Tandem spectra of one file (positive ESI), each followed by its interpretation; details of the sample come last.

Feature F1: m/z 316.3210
85.1018[2] <C6H13+>
88.0763[11]
106.0867[23]
243.1017[2]
298.2167[1]
298.3096[1]
316.3212[100] <precursor>
Annotation?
Ion formula C19H42NO2+; adduct and structure open. Retention time: 9.9 min.

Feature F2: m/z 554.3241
86.0971[23] <C5H12N+>
104.1075[84] <C5H14NO+>
125.0001[11] <C2H6O4P+>
184.0735[100] <C5H15NO4P+>
536.3134[7]
554.3239[12] <precursor>
Best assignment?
lysophosphatidylcholine; LPC 21:6; C29H48NO7P; [M+H]+. The chain is known only by its carbons and double bonds. Retention time: 9.9 min.

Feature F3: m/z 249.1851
95.0860[10] <C7H11+>
107.0860[10] <C8H11+>
119.0857[9] <C9H11+>
133.1012[13] <C10H13+>
147.1168[14] <C11H15+>
161.1325[9] <C12H17+ loss of C4H8O2>
163.1481[14] <C12H19+ loss of C4H6O2>
171.1168[10] <C13H15+ loss of C3H10O2>
173.1324[10] <C13H17+ loss of C3H8O2>
175.1119[8] <C12H15O+ loss of C4H10O>
189.1275[20] <C13H17O+ loss of C3H8O>
189.1639[12] <C14H21+ loss of C2H4O2>
203.1796[13] <C15H23+ loss of CH2O2>
207.1744[8] <C14H23O+ loss of C2H2O>
213.1638[35] <C16H21+ loss of 2 H2O>
217.1224[11]
231.1743[22] <C16H23O+ loss of H2O>
249.1850[100] <precursor>
Best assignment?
Ion formula C16H25O2+; adduct and structure open. Retention time: 9.9 min.

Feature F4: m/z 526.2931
79.0549[17] <C6H7+>
81.0705[13] <C6H9+>
91.0548[20] <C7H7+>
93.0704[19] <C7H9+>
95.0860[11] <C7H11+>
105.0703[13] <C8H9+>
107.0859[9] <C8H11+>
117.0702[8] <C9H9+>
119.0858[11] <C9H11+>
121.1014[5] <C9H13+>
129.0701[4] <C10H9+>
131.0857[10] <C10H11+>
133.1014[7] <C10H13+>
145.1012[7] <C11H13+>
385.2739[100]
Annotation?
Level 3: LPE 22:6 | C27H44NO7P | [M+H]+. Retention time: 9.9 min.

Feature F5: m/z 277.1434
89.0603[51]
123.0444[22] <C7H7O2+>
133.1013[20] <C10H13+>
139.0392[30] <C7H7O3+>
143.0857[21] <C11H11+>
145.1017[21] <C11H13+>
157.1013[36] <C12H13+>
161.0962[23] <C11H13O+>
171.1170[41] <C13H15+>
185.1326[20] <C14H17+ loss of C2H4O4>
199.1120[39] <C14H15O+ loss of C2H6O3>
199.1484[40] <C15H19+ loss of CH2O4>
203.1066[26] <C13H15O2+ loss of C3H6O2>
203.1433[24] <C14H19O+ loss of C2H2O3>
217.1226[100] <C14H17O2+ loss of C2H4O2>
217.1582[45]
245.1177[53] <C15H17O3+ loss of CH4O>
245.1541[72]
Identity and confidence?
Ion formula C16H21O4+; adduct and structure open. Retention time: 10.0 min.

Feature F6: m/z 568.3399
86.0970[21] <C5H12N+>
104.1075[72] <C5H14NO+>
125.0001[10] <C2H6O4P+>
184.0735[100] <C5H15NO4P+>
285.2425[5] <C17H33O3+>
371.2431[6]
550.3290[6]
568.3398[11] <precursor>
What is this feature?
Fragments are those of a lysophosphatidylcholine. Mass fits LPC 22:6, C30H50NO7P, as [M+H]+. Retention time: 10.0 min.

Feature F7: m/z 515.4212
81.0705[9] <C6H9+>
84.0814[5] <C5H10N+>
95.0861[8] <C7H11+>
104.1074[4] <C5H14NO+>
107.0860[4] <C8H11+>
109.1016[7] <C8H13+>
114.0917[61] <C6H12NO+>
121.1014[4] <C9H13+>
131.1181[55] <C6H15N2O+>
135.1170[5] <C10H15+>
137.1326[6] <C10H17+>
143.1180[8] <C7H15N2O+>
149.1328[5] <C11H17+>
199.1805[8] <C11H23N2O+>
335.3061[6] <C21H39N2O+>
403.3686[25] <C26H47N2O+>
471.4313[100] <C31H55N2O+ loss of CO2>
515.4213[5] <precursor>
Identity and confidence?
Likely formula C32H54N2O3 ([M+H]+, ion C32H55N2O3+). Retention time: 10.1 min.

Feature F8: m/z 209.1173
83.0498[14] <C5H7O+>
93.0704[6] <C7H9+>
97.0653[8] <C6H9O+>
107.0496[5] <C7H7O+>
107.0859[6] <C8H11+>
109.0289[9] <C6H5O2+>
111.0445[28] <C6H7O2+ loss of C6H10O>
121.1014[6] <C9H13+ loss of C3H4O3>
125.0599[16] <C7H9O2+ loss of C5H8O>
135.0440[6] <C8H7O2+ loss of C4H10O>
135.1170[5] <C10H15+ loss of C2H2O3>
145.1010[4] <C11H13+ loss of CH2O2 + H2O>
149.0962[11] <C10H13O+ loss of C2H4O2>
153.0548[26] <C8H9O3+ loss of C4H8>
163.1120[12] <C11H15O+ loss of CH2O2>
181.1224[29] <C11H17O2+ loss of CO>
191.1068[23] <C12H15O2+ loss of H2O>
209.1171[100] <precursor>
Which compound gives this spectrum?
Ion formula C12H17O3+; adduct and structure open. Retention time: 10.1 min.

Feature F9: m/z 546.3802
79.0549[4] <C6H7+>
81.0705[5] <C6H9+>
86.0971[9]
91.0549[5] <C7H7+>
93.0705[5] <C7H9+>
100.1125[6] <C6H14N+>
104.1075[21]
105.0705[4] <C8H9+>
119.0858[4] <C9H11+>
125.0001[5]
132.1021[5] <C6H14NO2+>
144.1023[5] <C7H14NO2+>
184.0735[68]
236.1496[8] <C10H22NO5+>
294.0577[5]
366.1158[10]
448.1942[5]
546.3778[100] <precursor>
Annotation?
Lipid: LDGTS 22:6 (C32H51NO6, [M+H]+). The chain is known only by its carbons and double bonds. Retention time: 10.1 min.

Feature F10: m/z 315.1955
95.0862[15] <C7H11+>
107.0859[17] <C8H11+>
119.0859[16] <C9H11+>
133.1015[16] <C10H13+>
157.1012[16] <C12H13+>
173.0963[18] <C12H13O+>
187.1119[43] <C13H15O+>
199.1122[15] <C14H15O+>
213.1270[15]
227.1436[17] <C16H19O+ loss of C4H8O2>
241.1225[18] <C16H17O2+ loss of C4H10O>
241.1590[17] <C17H21O+ loss of C3H6O2>
255.1375[29]
255.1745[16] <C18H23O+ loss of C2H4O2>
283.1336[18]
283.1695[20] <C19H23O2+ loss of CH4O>
297.1854[22] <C20H25O2+ loss of H2O>
315.1962[100] <precursor>
Identity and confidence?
Ion formula C20H27O3+; adduct and structure open. Retention time: 10.1 min.
Structure candidates, most likely first: 0.22 4-Oxoretinoic acid, CC(C=CC1=C(C)C(=O)CCC1(C)C)=CC=CC(C)=CC(=O)O as [M+H]+ | 0.03 COC12CC(=O)C(CC3C4=C(C(C)C)C(=O)CC4(C)CCC31C)O2 as [M+H-H2O]+ | 0.75 none of these

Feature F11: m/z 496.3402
86.0970[13] <C5H12N+>
104.1074[12] <C5H14NO+>
125.0000[6] <C2H6O4P+>
184.0735[100] <C5H15NO4P+>
Best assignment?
[M+H]+ of LPC 16:0, C24H50NO7P (rule-based lipid annotation). Retention time: 10.2 min.

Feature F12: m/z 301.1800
91.0548[25] <C7H7+>
93.0704[28] <C7H9+>
95.0860[27] <C7H11+>
107.0861[25] <C8H11+>
119.0859[50] <C9H11+>
131.0859[26] <C10H11+>
133.1013[27] <C10H13+>
143.0857[40] <C11H11+>
145.1014[35] <C11H13+>
157.1012[25] <C12H13+>
159.1169[25] <C12H15+>
185.0962[34] <C13H13O+>
185.1325[24] <C14H17+>
227.1426[36]
241.1221[27]
241.1583[38]
269.1540[58] <C18H21O2+ loss of CH4O>
301.1801[100] <precursor>
What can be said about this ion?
Ion formula C19H25O3+; adduct and structure open. Retention time: 10.2 min.

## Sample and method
Source given for the study: environmental samples
Mass spectrometer: Q Exactive
Extract: solid-phase extraction, PPL cartridge
Setting: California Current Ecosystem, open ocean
Material: seawater dissolved organic matter
Project: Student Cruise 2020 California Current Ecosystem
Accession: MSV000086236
